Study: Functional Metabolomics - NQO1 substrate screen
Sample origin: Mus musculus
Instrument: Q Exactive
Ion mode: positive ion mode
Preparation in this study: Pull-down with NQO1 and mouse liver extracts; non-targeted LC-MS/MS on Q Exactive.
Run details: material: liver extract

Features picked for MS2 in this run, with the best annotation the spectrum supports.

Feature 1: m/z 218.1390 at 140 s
VERY STRONG [>60%]: [126.091 [C7H12NO+ loss of C3H8O3]]
STRONG [25-60%]: [98.097 [C6H12N+ loss of C4H8O4]]
MEDIUM [5-25%]: [131.002,149.012,176.972,177.007]
WEAK [<5%]: [56.965,77.981,112.992,119.086,128.951,135.927,167.023,178.179,195.017]
Identity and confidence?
Ion formula C10H20NO4+; adduct and structure open. (p = 0.99)

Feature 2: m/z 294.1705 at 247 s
VERY STRONG [>60%]: [85.029 [C4H5O2+],294.171 [C16H24NO4+ (precursor)]]
MEDIUM [5-25%]: [60.081 [C3H10N+],105.070 [C8H9+ loss of C8H15NO4],133.065 [C9H9O+ loss of C7H15NO3],235.097 [C13H15O4+ loss of C3H9N]]
WEAK [<5%]: [144.102]
What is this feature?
Ion formula C16H24NO4+; adduct and structure open. (p = 1.00)

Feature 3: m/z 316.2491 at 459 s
VERY STRONG [>60%]: [85.029 [C4H5O2+]]
STRONG [25-60%]: [316.249 [C17H34NO4+ (precursor)]]
MEDIUM [5-25%]: [60.081 [C3H10N+],257.175 [C14H25O4+ loss of C3H9N]]
WEAK [<5%]: [81.070 [C6H9+],86.096,95.086 [C7H11+],126.128,144.102 [C7H14NO2+ loss of C10H20O2],155.143 [C10H19O+ loss of C7H15NO3],210.802,289.338,299.257]
Best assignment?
C17H33NO4, seen as [M+H]+: CAR 10:0.

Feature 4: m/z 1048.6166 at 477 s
VERY STRONG [>60%]: [126.022 [C2H8NO3S+]]
STRONG [25-60%]: [462.268,480.278 [C26H42NO5S+]]
MEDIUM [5-25%]: [159.117 [C12H15+],161.133 [C12H17+],208.064 [C7H14NO4S+],319.242,337.253,355.264 [C24H35O2+],498.290]
WEAK [<5%]: [81.070,108.012,147.117 [C11H15+],173.133,185.133,199.148 [C15H19+],211.149,213.164]
Which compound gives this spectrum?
Ion formula C52H94N3O14S2+; adduct and structure open. Another ion of the same compound would help confirm this. (p = 0.94)

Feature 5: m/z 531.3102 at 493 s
VERY STRONG [>60%]: [126.022 [C2H8NO3S+]]
MEDIUM [5-25%]: [317.227,335.237,353.248,460.253 [C26H38NO4S+ loss of H9NO3],478.263 [C26H40NO5S+ loss of 2 H2O + NH3],496.273 [C26H42NO6S+ loss of H2O + NH3]]
WEAK [<5%]: [85.065,108.012,157.101,159.117,208.064,209.133,227.143,253.159,307.242,371.258,514.283]
Which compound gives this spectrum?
Ion formula probably C26H47N2O7S+. Likely class: Steroids and steroid derivatives. (p = 0.67).
Structure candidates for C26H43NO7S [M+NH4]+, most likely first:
0.14 CC(CCC(=O)NCCS(=O)(=O)O)C1CCC2C3C(=O)C(O)C4CC(O)CCC4(C)C3CCC12C (in silico)
0.86 other
